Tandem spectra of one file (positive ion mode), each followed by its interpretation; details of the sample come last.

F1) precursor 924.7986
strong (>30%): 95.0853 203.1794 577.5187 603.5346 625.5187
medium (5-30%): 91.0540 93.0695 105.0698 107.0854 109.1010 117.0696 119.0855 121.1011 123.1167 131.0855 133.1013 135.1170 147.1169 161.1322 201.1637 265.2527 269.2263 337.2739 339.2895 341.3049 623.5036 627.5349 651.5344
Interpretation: Level 3: TG 56:6 | C59H102O6 | [M+NH4]+. Elutes at 1654 s.
Peak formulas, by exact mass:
651.5344 C43H71O4+
627.5349 C41H71O4+
625.5187 C41H69O4+
623.5036 C41H67O4+
603.5346 C39H71O4+
577.5187 C37H69O4+
341.3049 C21H41O3+
339.2895 C21H39O3+
337.2739 C21H37O3+
269.2263 C20H29+
265.2527 C18H33O+
203.1794 C15H23+
201.1637 C15H21+
161.1322 C12H17+
147.1169 C11H15+
135.1170 C10H15+
133.1013 C10H13+
131.0855 C10H11+
123.1167 C9H15+
121.1011 C9H13+
119.0855 C9H11+
117.0696 C9H9+
109.1010 C8H13+
107.0854 C8H11+
105.0698 C8H9+
95.0853 C7H11+
93.0695 C7H9+
91.0540 C7H7+

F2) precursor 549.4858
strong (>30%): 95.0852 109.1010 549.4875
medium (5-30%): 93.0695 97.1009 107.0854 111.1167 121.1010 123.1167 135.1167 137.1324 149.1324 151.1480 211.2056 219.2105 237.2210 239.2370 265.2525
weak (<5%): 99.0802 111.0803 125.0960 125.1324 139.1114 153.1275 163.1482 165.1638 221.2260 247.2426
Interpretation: Ion formula C35H65O4+; adduct and structure open. (p = 0.99). Elutes at 1655 s.
Peak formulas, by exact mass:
549.4875 C35H65O4+ (precursor)
265.2525 C18H33O+
247.2426 C18H31+
239.2370 C16H31O+
237.2210 C16H29O+
221.2260 C16H29+
219.2105 C16H27+
211.2056 C14H27O+
165.1638 C12H21+
163.1482 C12H19+
153.1275 C10H17O+
151.1480 C11H19+
149.1324 C11H17+
139.1114 C9H15O+
137.1324 C10H17+
135.1167 C10H15+
125.1324 C9H17+
125.0960 C8H13O+
123.1167 C9H15+
121.1010 C9H13+
111.1167 C8H15+
111.0803 C7H11O+
109.1010 C8H13+
107.0854 C8H11+
97.1009 C7H13+
95.0852 C7H11+
93.0695 C7H9+

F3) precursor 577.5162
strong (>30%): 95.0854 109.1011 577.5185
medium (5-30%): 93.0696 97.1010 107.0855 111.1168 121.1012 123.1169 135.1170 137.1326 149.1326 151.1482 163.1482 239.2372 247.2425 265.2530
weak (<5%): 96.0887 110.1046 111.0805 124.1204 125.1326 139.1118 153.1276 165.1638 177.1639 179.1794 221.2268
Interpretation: Ion formula C37H69O4+; adduct and structure open. Likely class: Glycerolipids. (p = 1.00). Elutes at 1657 s.
Peak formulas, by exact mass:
577.5185 C37H69O4+ (precursor)
265.2530 C18H33O+
247.2425 C18H31+
239.2372 C16H31O+
221.2268 C16H29+
165.1638 C12H21+
163.1482 C12H19+
153.1276 C10H17O+
151.1482 C11H19+
149.1326 C11H17+
139.1118 C9H15O+
137.1326 C10H17+
135.1170 C10H15+
125.1326 C9H17+
123.1169 C9H15+
121.1012 C9H13+
111.1168 C8H15+
109.1011 C8H13+
107.0855 C8H11+
97.1010 C7H13+
95.0854 C7H11+
93.0696 C7H9+

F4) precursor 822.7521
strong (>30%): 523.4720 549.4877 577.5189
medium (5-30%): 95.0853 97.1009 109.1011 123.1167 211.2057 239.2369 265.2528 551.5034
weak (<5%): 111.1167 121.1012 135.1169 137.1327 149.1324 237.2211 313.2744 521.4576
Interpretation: Lipid: TG 48:1 (C51H96O6, [M+NH4]+). Elutes at 1661 s.
Peak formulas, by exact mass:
577.5189 C37H69O4+
551.5034 C35H67O4+
549.4877 C35H65O4+
523.4720 C33H63O4+
313.2744 C19H37O3+
265.2528 C18H33O+
239.2369 C16H31O+
211.2057 C14H27O+
135.1169 C10H15+
123.1167 C9H15+
121.1012 C9H13+
109.1011 C8H13+
97.1009 C7H13+
95.0853 C7H11+

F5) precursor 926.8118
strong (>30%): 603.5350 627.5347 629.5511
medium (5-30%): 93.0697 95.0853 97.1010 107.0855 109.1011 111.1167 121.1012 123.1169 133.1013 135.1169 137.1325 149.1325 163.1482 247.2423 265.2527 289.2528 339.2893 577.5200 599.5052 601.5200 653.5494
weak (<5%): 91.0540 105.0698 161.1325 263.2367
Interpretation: Level 3: TG 56:5 | C59H104O6 | [M+NH4]+. Elutes at 1663 s.
Peak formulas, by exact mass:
653.5494 C43H73O4+
629.5511 C41H73O4+
627.5347 C41H71O4+
603.5350 C39H71O4+
601.5200 C39H69O4+
599.5052 C39H67O4+
577.5200 C37H69O4+
339.2893 C21H39O3+
289.2528 C20H33O+
265.2527 C18H33O+
263.2367 C18H31O+
247.2423 C18H31+
163.1482 C12H19+
161.1325 C12H17+
149.1325 C11H17+
137.1325 C10H17+
135.1169 C10H15+
133.1013 C10H13+
123.1169 C9H15+
121.1012 C9H13+
111.1167 C8H15+
109.1011 C8H13+
107.0855 C8H11+
105.0698 C8H9+
97.1010 C7H13+
95.0853 C7H11+
93.0697 C7H9+
91.0540 C7H7+

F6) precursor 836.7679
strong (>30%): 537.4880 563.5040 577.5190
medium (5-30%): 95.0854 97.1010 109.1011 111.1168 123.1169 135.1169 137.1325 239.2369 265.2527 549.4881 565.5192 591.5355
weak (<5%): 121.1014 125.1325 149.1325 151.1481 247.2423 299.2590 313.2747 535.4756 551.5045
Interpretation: Lipid: TG 49:1 (C52H98O6, [M+NH4]+). Elutes at 1664 s.
Peak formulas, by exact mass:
591.5355 C38H71O4+
577.5190 C37H69O4+
565.5192 C36H69O4+
563.5040 C36H67O4+
549.4881 C35H65O4+
537.4880 C34H65O4+
265.2527 C18H33O+
247.2423 C18H31+
239.2369 C16H31O+
137.1325 C10H17+
135.1169 C10H15+
123.1169 C9H15+
121.1014 C9H13+
111.1168 C8H15+
109.1011 C8H13+
97.1010 C7H13+
95.0854 C7H11+

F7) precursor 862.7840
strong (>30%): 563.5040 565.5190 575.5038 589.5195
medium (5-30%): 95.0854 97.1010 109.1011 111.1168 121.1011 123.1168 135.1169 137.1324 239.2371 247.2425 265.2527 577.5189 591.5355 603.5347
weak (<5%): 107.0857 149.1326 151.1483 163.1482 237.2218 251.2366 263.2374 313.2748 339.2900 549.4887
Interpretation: [M+NH4]+ of TG 51:2, C54H100O6 (rule-based lipid annotation). Elutes at 1665 s.
Peak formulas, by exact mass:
603.5347 C39H71O4+
591.5355 C38H71O4+
589.5195 C38H69O4+
577.5189 C37H69O4+
575.5038 C37H67O4+
565.5190 C36H69O4+
563.5040 C36H67O4+
265.2527 C18H33O+
263.2374 C18H31O+
251.2366 C17H31O+
247.2425 C18H31+
239.2371 C16H31O+
149.1326 C11H17+
137.1324 C10H17+
135.1169 C10H15+
123.1168 C9H15+
121.1011 C9H13+
111.1168 C8H15+
109.1011 C8H13+
97.1010 C7H13+
95.0854 C7H11+

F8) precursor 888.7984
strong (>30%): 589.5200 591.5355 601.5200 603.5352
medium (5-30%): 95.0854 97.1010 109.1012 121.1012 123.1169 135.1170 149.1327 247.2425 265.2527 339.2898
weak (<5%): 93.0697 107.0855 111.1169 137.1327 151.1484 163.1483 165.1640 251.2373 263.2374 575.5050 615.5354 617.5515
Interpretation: triacylglycerol; TG 53:3; C56H102O6; [M+NH4]+. Elutes at 1667 s.
Peak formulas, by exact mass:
603.5352 C39H71O4+
601.5200 C39H69O4+
591.5355 C38H71O4+
589.5200 C38H69O4+
575.5050 C37H67O4+
339.2898 C21H39O3+
265.2527 C18H33O+
263.2374 C18H31O+
251.2373 C17H31O+
247.2425 C18H31+
149.1327 C11H17+
135.1170 C10H15+
123.1169 C9H15+
121.1012 C9H13+
109.1012 C8H13+
97.1010 C7H13+
95.0854 C7H11+

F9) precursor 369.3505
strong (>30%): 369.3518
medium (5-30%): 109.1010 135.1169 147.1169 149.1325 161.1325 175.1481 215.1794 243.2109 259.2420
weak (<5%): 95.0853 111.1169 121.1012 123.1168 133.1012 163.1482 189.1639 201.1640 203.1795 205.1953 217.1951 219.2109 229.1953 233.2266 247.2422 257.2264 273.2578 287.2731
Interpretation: Ion formula C27H45+; adduct and structure open. (p = 1.00). Elutes at 1668 s.
Peak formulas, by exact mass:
369.3518 C27H45+ (precursor)
287.2731 C21H35+
273.2578 C20H33+
259.2420 C19H31+
257.2264 C19H29+
247.2422 C18H31+
243.2109 C18H27+
233.2266 C17H29+
229.1953 C17H25+
219.2109 C16H27+
217.1951 C16H25+
215.1794 C16H23+
205.1953 C15H25+
203.1795 C15H23+
201.1640 C15H21+
189.1639 C14H21+
175.1481 C13H19+
163.1482 C12H19+
161.1325 C12H17+
149.1325 C11H17+
147.1169 C11H15+
135.1169 C10H15+
133.1012 C10H13+
123.1168 C9H15+
121.1012 C9H13+
111.1169 C8H15+
109.1010 C8H13+
95.0853 C7H11+

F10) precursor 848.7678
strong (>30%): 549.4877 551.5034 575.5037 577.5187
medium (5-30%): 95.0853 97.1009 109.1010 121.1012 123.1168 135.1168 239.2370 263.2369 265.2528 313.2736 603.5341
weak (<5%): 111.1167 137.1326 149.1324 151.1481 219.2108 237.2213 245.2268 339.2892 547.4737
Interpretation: Level 3: TG 50:2 | C53H98O6 | [M+NH4]+. Elutes at 1670 s.
Peak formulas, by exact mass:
603.5341 C39H71O4+
577.5187 C37H69O4+
575.5037 C37H67O4+
551.5034 C35H67O4+
549.4877 C35H65O4+
313.2736 C19H37O3+
265.2528 C18H33O+
263.2369 C18H31O+
239.2370 C16H31O+
137.1326 C10H17+
135.1168 C10H15+
123.1168 C9H15+
121.1012 C9H13+
109.1010 C8H13+
97.1009 C7H13+
95.0853 C7H11+

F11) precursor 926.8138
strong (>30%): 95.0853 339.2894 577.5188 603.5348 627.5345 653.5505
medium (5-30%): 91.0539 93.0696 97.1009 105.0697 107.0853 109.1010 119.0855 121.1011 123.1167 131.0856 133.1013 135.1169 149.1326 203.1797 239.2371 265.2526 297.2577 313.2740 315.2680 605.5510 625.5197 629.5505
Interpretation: Lipid: TG 56:5 (C59H104O6, [M+NH4]+). Elutes at 1673 s.
Peak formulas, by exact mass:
653.5505 C43H73O4+
629.5505 C41H73O4+
627.5345 C41H71O4+
625.5197 C41H69O4+
605.5510 C39H73O4+
603.5348 C39H71O4+
577.5188 C37H69O4+
339.2894 C21H39O3+
315.2680 C22H35O+
313.2740 C19H37O3+
297.2577 C22H33+
265.2526 C18H33O+
239.2371 C16H31O+
203.1797 C15H23+
149.1326 C11H17+
135.1169 C10H15+
133.1013 C10H13+
131.0856 C10H11+
123.1167 C9H15+
121.1011 C9H13+
119.0855 C9H11+
109.1010 C8H13+
107.0853 C8H11+
105.0697 C8H9+
97.1009 C7H13+
95.0853 C7H11+
93.0696 C7H9+
91.0539 C7H7+

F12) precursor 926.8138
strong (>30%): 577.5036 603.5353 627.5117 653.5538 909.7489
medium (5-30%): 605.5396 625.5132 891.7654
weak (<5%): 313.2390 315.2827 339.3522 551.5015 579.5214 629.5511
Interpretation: triacylglycerol; TG 56:5; C59H104O6; [M+NH4]+. Elutes at 1673 s.
Peak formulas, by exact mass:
603.5353 C39H71O4+

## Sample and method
Species: Homo sapiens
MS platform: LTQ Velos ETD
Method: LC-MS/MS lipidomics positive mode
Clinical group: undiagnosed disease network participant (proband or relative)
Material: blood plasma
Project: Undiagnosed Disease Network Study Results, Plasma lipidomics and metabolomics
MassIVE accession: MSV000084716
